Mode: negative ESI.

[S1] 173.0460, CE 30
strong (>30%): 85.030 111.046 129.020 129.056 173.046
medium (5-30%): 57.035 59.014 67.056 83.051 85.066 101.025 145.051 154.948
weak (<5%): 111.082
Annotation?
The ion is C7H9O5-. Estimated probability 1.00. Retention 4.3 min.
Peaks:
173.046 C7H9O5- precursor
145.051 C6H9O4- (loss of CO)
129.056 C6H9O3- (loss of CO2)
129.020 C5H5O4- (loss of C2H4O)
111.046 C6H7O2- (loss of CH2O3)
101.025 C4H5O3- (loss of C3H4O2)
85.066 C5H9O- (loss of C2O4)
85.030 C4H5O2- (loss of C3H4O3)
83.051 C5H7O- (loss of C2H2O4)
67.056 C5H7-
59.014 C2H3O2-
57.035 C3H5O-

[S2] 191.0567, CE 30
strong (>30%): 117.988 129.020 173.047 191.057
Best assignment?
The ion is C7H11O6-. Estimated probability 1.00. Retention 3.8 min.
Peaks:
191.057 C7H11O6- precursor
173.047 C7H9O5- (loss of H2O)
129.020 C5H5O4- (loss of C2H6O2)

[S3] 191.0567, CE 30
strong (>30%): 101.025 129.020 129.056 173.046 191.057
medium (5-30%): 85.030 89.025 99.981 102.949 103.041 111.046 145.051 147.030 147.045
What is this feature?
The ion is C7H11O6-. Estimated probability 1.00. Retention 3.9 min.
Peaks:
191.057 C7H11O6- precursor
173.046 C7H9O5- (loss of H2O)
147.030 C5H7O5- (loss of C2H4O)
145.051 C6H9O4- (loss of CH2O2)
129.056 C6H9O3- (loss of CH2O3)
129.020 C5H5O4- (loss of C2H6O2)
111.046 C6H7O2- (loss of CH4O4)
103.041 C4H7O3- (loss of C3H4O3)
101.025 C4H5O3- (loss of C3H6O3)
89.025 C3H5O3-
85.030 C4H5O2-

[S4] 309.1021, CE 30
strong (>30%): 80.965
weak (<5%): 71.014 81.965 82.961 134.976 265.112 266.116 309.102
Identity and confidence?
The ion is C12H21O7S-. Likely class: Fatty Acyls. Estimated probability 1.00. Retention 4.0 min.
Peaks:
309.102 C12H21O7S- precursor
265.112 C11H21O5S- (loss of CO2)
80.965 HO3S-

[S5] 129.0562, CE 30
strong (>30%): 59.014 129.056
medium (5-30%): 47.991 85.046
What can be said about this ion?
The ion is C6H9O3-. Estimated probability 0.98. Retention 4.3 min.
Peaks:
129.056 C6H9O3- precursor
59.014 C2H3O2- (loss of C4H6O)

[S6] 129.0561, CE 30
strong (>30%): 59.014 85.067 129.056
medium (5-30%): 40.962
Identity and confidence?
The ion is C6H9O3-. Estimated probability 0.99. Retention 3.8 min.
Peaks:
129.056 C6H9O3- precursor
85.067 C5H9O- (loss of CO2)
59.014 C2H3O2- (loss of C4H6O)

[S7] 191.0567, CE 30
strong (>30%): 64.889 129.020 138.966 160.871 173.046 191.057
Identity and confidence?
The ion is C7H11O6-. Estimated probability 1.00. Retention 4.2 min.
Peaks:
191.057 C7H11O6- precursor
173.046 C7H9O5- (loss of H2O)
129.020 C5H5O4- (loss of C2H6O2)

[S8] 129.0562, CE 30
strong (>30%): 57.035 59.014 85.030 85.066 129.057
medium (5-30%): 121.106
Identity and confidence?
The ion is C6H9O3-. Estimated probability 1.00. Retention 4.1 min.
Peaks:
129.057 C6H9O3- precursor
85.066 C5H9O- (loss of CO2)
85.030 C4H5O2- (loss of C2H4O)
59.014 C2H3O2- (loss of C4H6O)
57.035 C3H5O- (loss of C3H4O2)

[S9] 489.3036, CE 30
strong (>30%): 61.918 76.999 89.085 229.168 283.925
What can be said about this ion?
Unassigned. Retention 3.9 min.

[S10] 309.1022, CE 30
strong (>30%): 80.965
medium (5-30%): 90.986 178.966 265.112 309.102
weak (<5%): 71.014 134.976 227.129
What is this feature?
The ion is C12H21O7S-. Likely class: Fatty Acyls. Estimated probability 1.00. Retention 4.0 min.
Peaks:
309.102 C12H21O7S- precursor
265.112 C11H21O5S- (loss of CO2)
178.966 C4H3O6S-
90.986 C2H3O2S-
80.965 HO3S-

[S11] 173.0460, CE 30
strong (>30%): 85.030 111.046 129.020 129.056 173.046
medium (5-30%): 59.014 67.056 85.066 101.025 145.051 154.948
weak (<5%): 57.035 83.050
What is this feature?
Level 3: related to the [M-H]- ion of 3-Hydroxyglutaric acid, O=C(O)CC(O)CC(=O)O, with +C2H2 (+26.0157 Da). (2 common, 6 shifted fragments) So [M-H]- of C7H10O5. The formula is firmer than the structure. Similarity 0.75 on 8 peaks. Retention 3.9 min.
Peaks:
173.046 C7H9O5- precursor
129.056 C6H9O3- (loss of CO2)
129.020 C5H5O4- (loss of C2H4O)
111.046 C6H7O2- (loss of CH2O3)
101.025 C4H5O3- (loss of C3H4O2)
85.066 C5H9O- (loss of C2O4)
85.030 C4H5O2- (loss of C3H4O3)
83.050 C5H7O- (loss of C2H2O4)
67.056 C5H7-
59.014 C2H3O2-
57.035 C3H5O-

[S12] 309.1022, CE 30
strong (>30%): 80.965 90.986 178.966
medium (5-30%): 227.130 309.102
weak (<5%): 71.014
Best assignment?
Likely formula C12H22O7S ([M-H]-, ion C12H21O7S-). Likely class: Fatty Acyls. Estimated probability 1.00. Retention 3.9 min.
Peaks:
309.102 C12H21O7S- precursor
227.130 C12H19O4- (loss of H2O3S)
178.966 C4H3O6S-
90.986 C2H3O2S-
80.965 HO3S-
Structure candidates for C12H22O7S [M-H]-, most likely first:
4-(2-ethylhexoxy)-4-oxo-2-sulfobutanoic acid, CCCCC(CC)COC(=O)CC(C(=O)O)S(=O)(=O)O: 0.16
4-(2-ethylhexoxy)-4-oxo-3-sulfobutanoic acid, CCCCC(CC)COC(=O)C(CC(=O)O)S(=O)(=O)O: 0.12
4-octoxy-4-oxo-3-sulfobutanoic acid, CCCCCCCCOC(=O)C(CC(=O)O)S(=O)(=O)O: 0.08
4-octan-2-yloxy-4-oxo-3-sulfobutanoic acid, CCCCCCC(C)OC(=O)C(CC(=O)O)S(=O)(=O)O: 0.05
other: 0.59

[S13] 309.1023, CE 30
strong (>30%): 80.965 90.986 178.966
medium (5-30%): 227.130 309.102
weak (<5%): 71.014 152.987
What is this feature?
The ion is C12H21O7S-. Likely class: Fatty Acyls. Estimated probability 1.00. Retention 3.9 min.
Peaks:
309.102 C12H21O7S- precursor
227.130 C12H19O4- (loss of H2O3S)
178.966 C4H3O6S-
90.986 C2H3O2S-
80.965 HO3S-

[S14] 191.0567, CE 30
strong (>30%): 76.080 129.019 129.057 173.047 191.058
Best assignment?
The ion is C7H11O6-. Estimated probability 1.00. Retention 4.1 min.
Peaks:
191.058 C7H11O6- precursor
173.047 C7H9O5- (loss of H2O)
129.057 C6H9O3- (loss of CH2O3)
129.019 C5H5O4- (loss of C2H6O2)

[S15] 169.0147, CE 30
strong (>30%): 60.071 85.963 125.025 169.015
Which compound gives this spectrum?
Likely formula C7H6O5 ([M-H]-, ion C7H5O5-). Estimated probability 0.95. Retention 4.2 min.
Peaks:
169.015 C7H5O5- precursor
125.025 C6H5O3- (loss of CO2)
Structure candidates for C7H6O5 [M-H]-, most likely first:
Phloroglucinol carboxylic acid, O=C(O)c1c(O)cc(O)cc1O: 0.30
Gallic acid, O=C(O)c1cc(O)c(O)c(O)c1: 0.13
2-hydroperoxy-6-hydroxybenzoic acid, O=C(O)c1c(O)cccc1OO: 0.04
other: 0.53

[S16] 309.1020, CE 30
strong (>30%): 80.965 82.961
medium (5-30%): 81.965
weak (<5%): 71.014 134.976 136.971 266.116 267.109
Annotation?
Likely formula C12H22O7S ([M-H]-, ion C12H21O7S-). Likely class: Fatty Acyls. Estimated probability 0.97. Retention 4.0 min.
Peaks:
80.965 HO3S-
71.014 C3H3O2-

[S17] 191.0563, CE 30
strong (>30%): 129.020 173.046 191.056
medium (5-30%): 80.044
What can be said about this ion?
The ion is C7H11O6-. Estimated probability 1.00. Retention 4.0 min.
Peaks:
191.056 C7H11O6- precursor
173.046 C7H9O5- (loss of H2O)
129.020 C5H5O4- (loss of C2H6O2)

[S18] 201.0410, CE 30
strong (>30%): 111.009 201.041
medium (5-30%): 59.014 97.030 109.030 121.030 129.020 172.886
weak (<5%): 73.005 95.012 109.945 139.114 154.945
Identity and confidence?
The ion is C8H9O6-. Estimated probability 1.00. Retention 4.2 min.
Peaks:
201.041 C8H9O6- precursor
129.020 C5H5O4- (loss of C3H4O2)
121.030 C7H5O2- (loss of CH4O4)
111.009 C5H3O3- (loss of C3H6O3)
109.030 C6H5O2- (loss of C2H4O4)
97.030 C5H5O2-
59.014 C2H3O2-

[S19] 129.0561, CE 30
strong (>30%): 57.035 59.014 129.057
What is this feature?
The ion is C6H9O3-. Estimated probability 0.98. Retention 4.1 min.
Peaks:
129.057 C6H9O3- precursor
59.014 C2H3O2- (loss of C4H6O)
57.035 C3H5O- (loss of C3H4O2)

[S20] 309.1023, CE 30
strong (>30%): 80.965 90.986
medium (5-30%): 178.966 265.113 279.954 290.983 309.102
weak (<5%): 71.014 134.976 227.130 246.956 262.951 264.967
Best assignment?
Likely formula C12H22O7S ([M-H]-, ion C12H21O7S-). Likely class: Fatty Acyls. Estimated probability 0.95. Retention 4.1 min.
Peaks:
309.102 C12H21O7S- precursor
265.113 C11H21O5S- (loss of CO2)
227.130 C12H19O4- (loss of H2O3S)
178.966 C4H3O6S-
134.976 C3H3O4S-
90.986 C2H3O2S-
80.965 HO3S-
Structure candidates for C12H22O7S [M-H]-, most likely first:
4-(2-ethylhexoxy)-4-oxo-2-sulfobutanoic acid, CCCCC(CC)COC(=O)CC(C(=O)O)S(=O)(=O)O: 0.16
4-(2-ethylhexoxy)-4-oxo-3-sulfobutanoic acid, CCCCC(CC)COC(=O)C(CC(=O)O)S(=O)(=O)O: 0.12
4-octoxy-4-oxo-3-sulfobutanoic acid, CCCCCCCCOC(=O)C(CC(=O)O)S(=O)(=O)O: 0.08
4-octan-2-yloxy-4-oxo-3-sulfobutanoic acid, CCCCCCC(C)OC(=O)C(CC(=O)O)S(=O)(=O)O: 0.05
other: 0.59

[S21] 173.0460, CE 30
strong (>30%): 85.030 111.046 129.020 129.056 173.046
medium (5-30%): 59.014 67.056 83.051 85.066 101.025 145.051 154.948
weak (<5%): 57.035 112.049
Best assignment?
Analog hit: 3-Hydroxyglutaric acid | O=C(O)CC(O)CC(=O)O | [M-H]- | delta +26.0157 | +C2H2. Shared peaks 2, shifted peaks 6. Likely C7H10O5, observed as [M-H]-. Treat the relationship as a lead only. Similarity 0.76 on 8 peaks. Retention 3.9 min.
Peaks:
173.046 C7H9O5- precursor
129.056 C6H9O3- (loss of CO2)
129.020 C5H5O4- (loss of C2H4O)
111.046 C6H7O2- (loss of CH2O3)
101.025 C4H5O3- (loss of C3H4O2)
85.030 C4H5O2- (loss of C3H4O3)
83.051 C5H7O- (loss of C2H2O4)
67.056 C5H7-
59.014 C2H3O2-
57.035 C3H5O-

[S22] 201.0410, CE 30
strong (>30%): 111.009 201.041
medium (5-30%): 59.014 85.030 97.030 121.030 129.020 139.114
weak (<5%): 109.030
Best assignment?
The ion is C8H9O6-. Estimated probability 1.00. Retention 4.3 min.
Peaks:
201.041 C8H9O6- precursor
129.020 C5H5O4- (loss of C3H4O2)
121.030 C7H5O2- (loss of CH4O4)
111.009 C5H3O3- (loss of C3H6O3)
109.030 C6H5O2- (loss of C2H4O4)
97.030 C5H5O2-
85.030 C4H5O2-
59.014 C2H3O2-

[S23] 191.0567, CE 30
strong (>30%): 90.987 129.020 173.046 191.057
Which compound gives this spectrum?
The ion is C7H11O6-. Estimated probability 1.00. Retention 4.1 min.
Peaks:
191.057 C7H11O6- precursor
173.046 C7H9O5- (loss of H2O)
129.020 C5H5O4- (loss of C2H6O2)

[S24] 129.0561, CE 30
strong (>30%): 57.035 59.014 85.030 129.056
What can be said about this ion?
The ion is C6H9O3-. Estimated probability 1.00. Retention 3.9 min.
Peaks:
129.056 C6H9O3- precursor
85.030 C4H5O2- (loss of C2H4O)
59.014 C2H3O2- (loss of C4H6O)
57.035 C3H5O- (loss of C3H4O2)

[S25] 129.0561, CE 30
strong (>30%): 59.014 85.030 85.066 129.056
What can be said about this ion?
The ion is C6H9O3-. Estimated probability 1.00. Retention 4.4 min.
Peaks:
129.056 C6H9O3- precursor
85.066 C5H9O- (loss of CO2)
85.030 C4H5O2- (loss of C2H4O)
59.014 C2H3O2- (loss of C4H6O)

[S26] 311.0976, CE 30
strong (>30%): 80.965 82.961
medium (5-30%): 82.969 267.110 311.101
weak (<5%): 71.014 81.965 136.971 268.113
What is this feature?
Unassigned. Retention 4.0 min.

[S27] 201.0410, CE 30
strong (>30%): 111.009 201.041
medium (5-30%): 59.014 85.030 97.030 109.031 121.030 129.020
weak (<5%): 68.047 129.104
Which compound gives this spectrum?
The ion is C8H9O6-. Estimated probability 1.00. Retention 4.1 min.
Peaks:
201.041 C8H9O6- precursor
129.020 C5H5O4- (loss of C3H4O2)
121.030 C7H5O2- (loss of CH4O4)
111.009 C5H3O3- (loss of C3H6O3)
109.031 C6H5O2- (loss of C2H4O4)
97.030 C5H5O2-
85.030 C4H5O2-
59.014 C2H3O2-

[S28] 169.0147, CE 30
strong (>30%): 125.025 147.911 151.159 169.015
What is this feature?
The ion is C7H5O5-. Estimated probability 1.00. Retention 3.9 min.
Peaks:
169.015 C7H5O5- precursor
125.025 C6H5O3- (loss of CO2)

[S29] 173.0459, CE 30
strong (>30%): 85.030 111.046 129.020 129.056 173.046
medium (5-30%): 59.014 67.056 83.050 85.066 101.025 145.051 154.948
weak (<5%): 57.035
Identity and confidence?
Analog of 3-Hydroxyglutaric acid (O=C(O)CC(O)CC(=O)O); mass difference +26.0157, +C2H2. (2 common, 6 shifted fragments) That gives C7H10O5 ([M-H]-). The link is tentative. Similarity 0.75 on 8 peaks. Retention 4.0 min.
Peaks:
173.046 C7H9O5- precursor
129.056 C6H9O3- (loss of CO2)
129.020 C5H5O4- (loss of C2H4O)
111.046 C6H7O2- (loss of CH2O3)
101.025 C4H5O3- (loss of C3H4O2)
85.066 C5H9O- (loss of C2O4)
85.030 C4H5O2- (loss of C3H4O3)
83.050 C5H7O- (loss of C2H2O4)
67.056 C5H7-
59.014 C2H3O2-
57.035 C3H5O-

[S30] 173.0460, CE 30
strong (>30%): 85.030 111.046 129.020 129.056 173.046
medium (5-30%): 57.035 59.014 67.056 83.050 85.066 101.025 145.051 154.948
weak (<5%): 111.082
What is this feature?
The ion is C7H9O5-. Estimated probability 1.00. Retention 4.2 min.
Peaks:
173.046 C7H9O5- precursor
145.051 C6H9O4- (loss of CO)
129.056 C6H9O3- (loss of CO2)
129.020 C5H5O4- (loss of C2H4O)
111.046 C6H7O2- (loss of CH2O3)
101.025 C4H5O3- (loss of C3H4O2)
85.066 C5H9O- (loss of C2O4)
85.030 C4H5O2- (loss of C3H4O3)
83.050 C5H7O- (loss of C2H2O4)
67.056 C5H7-
59.014 C2H3O2-
57.035 C3H5O-

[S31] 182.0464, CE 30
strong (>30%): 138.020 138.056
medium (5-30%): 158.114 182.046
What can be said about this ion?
Likely formula C8H9NO4 ([M-H]-, ion C8H8NO4-). Estimated probability 0.92. Retention 3.9 min.
Peaks:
182.046 C8H8NO4- precursor
138.056 C7H8NO2- (loss of CO2)
138.020 C6H4NO3- (loss of C2H4O)
Structure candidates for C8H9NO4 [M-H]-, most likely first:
Dihydroxyphenylglycine, NC(C(=O)O)c1cc(O)cc(O)c1: 0.30
3-ethyl-5-hydroxy-4-oxo-1H-pyridine-2-carboxylic acid, CCc1c(C(=O)O)[nH]cc(O)c1=O: 0.06
other: 0.64

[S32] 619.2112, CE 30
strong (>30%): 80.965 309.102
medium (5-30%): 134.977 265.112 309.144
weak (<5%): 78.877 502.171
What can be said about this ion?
The ion is C24H43O14S2-. Likely class: Fatty Acyls. This ion alone may not settle the call. Estimated probability 0.98. Retention 4.0 min.
Peaks:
309.102 C12H21O7S-
265.112 C11H21O5S-
134.977 C3H3O4S-
80.965 HO3S-

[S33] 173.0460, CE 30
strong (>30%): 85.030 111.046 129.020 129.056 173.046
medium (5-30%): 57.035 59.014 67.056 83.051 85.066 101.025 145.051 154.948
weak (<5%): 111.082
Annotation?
The ion is C7H9O5-. Estimated probability 1.00. Retention 4.3 min.
Peaks:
173.046 C7H9O5- precursor
145.051 C6H9O4- (loss of CO)
129.056 C6H9O3- (loss of CO2)
129.020 C5H5O4- (loss of C2H4O)
111.046 C6H7O2- (loss of CH2O3)
101.025 C4H5O3- (loss of C3H4O2)
85.066 C5H9O- (loss of C2O4)
85.030 C4H5O2- (loss of C3H4O3)
83.051 C5H7O- (loss of C2H2O4)
67.056 C5H7-
59.014 C2H3O2-
57.035 C3H5O-

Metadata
Acquired on: Thermo Orbitrap Exploris 120
This injection: method: negative ion mode; treatment: thermophilic isolate inoculated, 55 C for 48 hours; group: thermophile; strain: isolate FR1; material: sterilized milk culture; chromatography: Reversed phase; ACQUITY UPLC HSS T3 (150 x 2.1mm,1.8um)
Dataset: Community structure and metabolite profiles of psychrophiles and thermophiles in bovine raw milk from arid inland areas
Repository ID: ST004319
